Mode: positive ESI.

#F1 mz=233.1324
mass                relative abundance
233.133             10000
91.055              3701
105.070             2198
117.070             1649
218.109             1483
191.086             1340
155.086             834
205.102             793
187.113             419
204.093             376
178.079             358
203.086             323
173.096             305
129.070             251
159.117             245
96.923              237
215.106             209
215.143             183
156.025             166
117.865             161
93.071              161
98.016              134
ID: The ion is C18H17+. tR 450 s.
Fragment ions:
  91.055 C7H7+
  93.071 C7H9+
  105.070 C8H9+
  117.070 C9H9+
  129.070 C10H9+
  155.086 C12H11+ (loss of C6H6)
  191.086 C15H11+ (loss of C3H6)
  203.086 C16H11+ (loss of C2H6)
  205.102 C16H13+ (loss of C2H4)
  218.109 C17H14+•
  233.133 C18H17+ precursor

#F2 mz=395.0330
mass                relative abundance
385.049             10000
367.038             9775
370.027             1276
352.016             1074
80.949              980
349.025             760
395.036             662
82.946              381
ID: Unassigned. tR 374 s.

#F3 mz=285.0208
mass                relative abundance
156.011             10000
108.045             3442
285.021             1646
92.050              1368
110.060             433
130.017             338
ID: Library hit: Sulfachloropyridazine; C10H9ClN4O2S; [M+H]+; n1nc(Cl)ccc1NS(=O)(=O)c1ccc(N)cc1. Compound class: Benzenoids / Benzene and substituted derivatives. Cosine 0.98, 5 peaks. tR 303 s.
Fragment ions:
  92.050 C6H6N+
  108.045 C6H6NO+
  110.060 C6H8NO+
  130.017 C4H5ClN3+
  156.011 C6H6NO2S+
  285.021 C10H10ClN4O2S+ precursor

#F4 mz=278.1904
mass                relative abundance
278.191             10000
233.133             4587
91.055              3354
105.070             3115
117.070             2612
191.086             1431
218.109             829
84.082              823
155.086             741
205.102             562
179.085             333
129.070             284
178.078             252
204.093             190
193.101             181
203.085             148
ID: The ion is C20H24N+. Class: Dibenzocycloheptenes. tR 482 s.
Fragment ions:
  84.082 C5H10N+
  91.055 C7H7+
  105.070 C8H9+
  117.070 C9H9+
  129.070 C10H9+
  155.086 C12H11+
  179.085 C14H11+ (loss of C6H13N)
  191.086 C15H11+ (loss of C5H13N)
  205.102 C16H13+ (loss of C4H11N)
  218.109 C17H14+•
  233.133 C18H17+ (loss of C2H7N)
  278.191 C20H24N+ precursor

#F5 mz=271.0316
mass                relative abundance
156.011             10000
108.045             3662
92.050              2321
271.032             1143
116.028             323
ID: C9H10N4O2S2, seen as [M+H]+. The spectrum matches sulfamethizole, Cc1nnc(NS(=O)(=O)c2ccc(N)cc2)s1 (MSI level 2). (Benzenoids > Benzene and substituted derivatives). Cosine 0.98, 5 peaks. tR 252 s.
Fragment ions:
  92.050 C6H6N+
  108.045 C6H6NO+
  116.028 C3H6N3S+
  156.011 C6H6NO2S+
  271.032 C9H11N4O2S2+ precursor

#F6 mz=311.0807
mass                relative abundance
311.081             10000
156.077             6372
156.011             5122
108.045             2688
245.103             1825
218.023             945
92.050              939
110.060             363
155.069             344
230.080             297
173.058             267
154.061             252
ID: Sulfadimethoxine, C12H14N4O4S, [M+H]+, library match (level 2). SMILES c1cc(S(=O)(=O)Nc2cc(OC)nc(OC)n2)ccc1N. tR 377 s.
Fragment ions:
  92.050 C6H6N+
  108.045 C6H6NO+
  110.060 C6H8NO+
  154.061 C6H8N3O2+
  156.011 C6H6NO2S+
  156.077 C6H10N3O2+
  218.023 C6H8N3O4S+ (loss of C6H7N)
  245.103 C12H13N4O2+ (loss of H2O2S)
  311.081 C12H15N4O4S+ precursor

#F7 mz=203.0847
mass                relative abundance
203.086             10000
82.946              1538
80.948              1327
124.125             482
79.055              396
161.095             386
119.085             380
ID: Unassigned. tR 446 s.

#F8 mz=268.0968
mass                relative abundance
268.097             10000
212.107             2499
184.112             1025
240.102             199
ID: The ion is C16H14NO3+. Class: Coumarins and derivatives. tR 571 s.
Candidates, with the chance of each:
  Coumarin 343, O=C(O)c1cc2cc3c4c(c2oc1=O)CCCN4CCC3 as [M+H-H2O]+, p=30%
  Cc1cc(=O)oc2c1c(=O)n1c3c(cccc23)CCC1 as [M+H]+, p=4%
  something else, p=66%
Fragment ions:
  184.112 C13H14N+ (loss of C3O3)
  212.107 C14H14NO+ (loss of C2O2)
  268.097 C16H14NO3+ precursor

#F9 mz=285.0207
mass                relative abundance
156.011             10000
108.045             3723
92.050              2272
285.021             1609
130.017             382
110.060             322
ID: C10H9ClN4O2S, seen as [M+H]+. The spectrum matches Sulfachloropyridazine, Nc1ccc(S(=O)(=O)Nc2ccc(Cl)nn2)cc1 (MSI level 2). Class: Benzene and substituted derivatives. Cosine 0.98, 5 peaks. tR 292 s.
Fragment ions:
  92.050 C6H6N+
  108.045 C6H6NO+
  110.060 C6H8NO+
  130.017 C4H5ClN3+
  156.011 C6H6NO2S+
  285.021 C10H10ClN4O2S+ precursor

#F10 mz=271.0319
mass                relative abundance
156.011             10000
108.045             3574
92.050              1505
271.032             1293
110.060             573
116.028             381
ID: Level 2: sulfamethizole | C9H10N4O2S2 | [M+H]+ | Cc1nnc(NS(=O)(=O)c2ccc(N)cc2)s1. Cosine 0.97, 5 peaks. tR 262 s.
Fragment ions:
  92.050 C6H6N+
  108.045 C6H6NO+
  110.060 C6H8NO+
  116.028 C3H6N3S+
  156.011 C6H6NO2S+
  271.032 C9H11N4O2S2+ precursor

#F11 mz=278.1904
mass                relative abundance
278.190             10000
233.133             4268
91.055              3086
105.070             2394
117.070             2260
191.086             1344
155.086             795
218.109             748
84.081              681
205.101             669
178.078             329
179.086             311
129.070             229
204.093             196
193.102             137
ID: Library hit: Amitriptyline; C20H23N; [M+H]+; c1ccc2c(c1)CCc1ccccc1C2=CCCN(C)C. (Benzenoids / Dibenzocycloheptenes). tR 455 s.
Fragment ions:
  84.081 C5H10N+
  91.055 C7H7+ benzyl/tropylium
  105.070 C8H9+
  117.070 C9H9+
  129.070 C10H9+
  155.086 C12H11+
  179.086 C14H11+ (loss of C6H13N)
  191.086 C15H11+ (loss of C5H13N)
  193.102 C15H13+ (loss of C5H11N)
  205.101 C16H13+ (loss of C4H11N)
  218.109 C17H14+•
  233.133 C18H17+ (loss of C2H7N)
  278.190 C20H24N+ precursor

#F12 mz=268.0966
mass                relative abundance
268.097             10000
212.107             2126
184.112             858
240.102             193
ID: The ion is C16H14NO3+. Class: Coumarins and derivatives. tR 530 s.
Candidates, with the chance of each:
  Coumarin 343, O=C(O)c1cc2cc3c4c(c2oc1=O)CCCN4CCC3 as [M+H-H2O]+, p=30%
  Cc1cc(=O)oc2c1c(=O)n1c3c(cccc23)CCC1 as [M+H]+, p=4%
  something else, p=66%
Fragment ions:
  184.112 C13H14N+ (loss of C3O3)
  212.107 C14H14NO+ (loss of C2O2)
  268.097 C16H14NO3+ precursor

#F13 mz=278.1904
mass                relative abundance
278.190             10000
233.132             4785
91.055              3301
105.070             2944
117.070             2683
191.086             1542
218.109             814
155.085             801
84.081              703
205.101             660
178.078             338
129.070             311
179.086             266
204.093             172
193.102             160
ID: The ion is C20H24N+. Class: Dibenzocycloheptenes. tR 477 s.
Fragment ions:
  84.081 C5H10N+
  91.055 C7H7+
  105.070 C8H9+
  117.070 C9H9+
  129.070 C10H9+
  155.085 C12H11+
  179.086 C14H11+ (loss of C6H13N)
  191.086 C15H11+ (loss of C5H13N)
  205.101 C16H13+ (loss of C4H11N)
  218.109 C17H14+•
  233.132 C18H17+ (loss of C2H7N)
  278.190 C20H24N+ precursor

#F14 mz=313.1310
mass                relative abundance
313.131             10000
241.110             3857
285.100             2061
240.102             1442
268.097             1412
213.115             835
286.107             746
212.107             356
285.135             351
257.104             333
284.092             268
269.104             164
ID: Not annotated. tR 571 s.

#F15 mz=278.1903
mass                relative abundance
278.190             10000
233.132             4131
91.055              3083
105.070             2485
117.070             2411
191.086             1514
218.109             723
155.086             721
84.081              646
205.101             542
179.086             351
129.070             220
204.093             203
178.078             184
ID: The ion is C20H24N+. Class: Dibenzocycloheptenes. tR 466 s.
Fragment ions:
  84.081 C5H10N+
  91.055 C7H7+
  105.070 C8H9+
  117.070 C9H9+
  129.070 C10H9+
  155.086 C12H11+
  179.086 C14H11+ (loss of C6H13N)
  191.086 C15H11+ (loss of C5H13N)
  205.101 C16H13+ (loss of C4H11N)
  218.109 C17H14+•
  233.132 C18H17+ (loss of C2H7N)
  278.190 C20H24N+ precursor

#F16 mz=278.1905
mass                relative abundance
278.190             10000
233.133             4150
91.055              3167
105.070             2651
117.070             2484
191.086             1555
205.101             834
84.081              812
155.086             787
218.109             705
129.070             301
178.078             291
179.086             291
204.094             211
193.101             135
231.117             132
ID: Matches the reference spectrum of Amitriptyline. Formula C20H23N, ion [M+H]+, structure CN(C)CCC=C1c2ccccc2CCc2ccccc21. Class: Benzenoids > Dibenzocycloheptenes. tR 471 s.
Fragment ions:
  84.081 C5H10N+
  91.055 C7H7+ benzyl/tropylium
  105.070 C8H9+
  117.070 C9H9+
  129.070 C10H9+
  155.086 C12H11+
  179.086 C14H11+ (loss of C6H13N)
  191.086 C15H11+ (loss of C5H13N)
  193.101 C15H13+ (loss of C5H11N)
  205.101 C16H13+ (loss of C4H11N)
  218.109 C17H14+•
  233.133 C18H17+ (loss of C2H7N)
  278.190 C20H24N+ precursor

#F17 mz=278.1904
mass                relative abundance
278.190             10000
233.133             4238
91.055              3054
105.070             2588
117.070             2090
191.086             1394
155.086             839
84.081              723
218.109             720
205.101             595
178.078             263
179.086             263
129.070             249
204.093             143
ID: [M+H]+ of Amitriptyline (C20H23N); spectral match. CN(C)CCC=C1c2ccccc2CCc2ccccc21. tR 461 s.
Fragment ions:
  84.081 C5H10N+
  91.055 C7H7+ benzyl/tropylium
  105.070 C8H9+
  117.070 C9H9+
  129.070 C10H9+
  155.086 C12H11+
  179.086 C14H11+ (loss of C6H13N)
  191.086 C15H11+ (loss of C5H13N)
  205.101 C16H13+ (loss of C4H11N)
  218.109 C17H14+•
  233.133 C18H17+ (loss of C2H7N)
  278.190 C20H24N+ precursor

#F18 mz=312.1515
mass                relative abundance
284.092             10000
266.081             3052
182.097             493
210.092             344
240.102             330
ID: No annotation. tR 573 s.

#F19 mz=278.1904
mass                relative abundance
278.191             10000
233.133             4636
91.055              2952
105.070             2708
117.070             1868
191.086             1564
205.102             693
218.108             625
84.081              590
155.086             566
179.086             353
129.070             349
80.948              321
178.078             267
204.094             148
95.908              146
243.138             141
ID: [M+H]+ of Amitriptyline (C20H23N); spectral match. CN(C)CCC=C1c2ccccc2CCc2ccccc21. Belongs to Dibenzocycloheptenes. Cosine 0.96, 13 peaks. tR 493 s.
Fragment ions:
  84.081 C5H10N+
  91.055 C7H7+ benzyl/tropylium
  105.070 C8H9+
  117.070 C9H9+
  129.070 C10H9+
  155.086 C12H11+
  179.086 C14H11+ (loss of C6H13N)
  191.086 C15H11+ (loss of C5H13N)
  205.102 C16H13+ (loss of C4H11N)
  233.133 C18H17+ (loss of C2H7N)
  278.191 C20H24N+ precursor

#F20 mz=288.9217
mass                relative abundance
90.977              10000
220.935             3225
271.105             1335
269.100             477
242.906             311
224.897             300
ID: Unknown. tR 521 s.

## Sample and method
MS platform: Q Exactive
Preparation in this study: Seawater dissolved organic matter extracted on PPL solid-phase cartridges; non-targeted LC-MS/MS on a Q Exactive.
Run type: pooled QC
Title: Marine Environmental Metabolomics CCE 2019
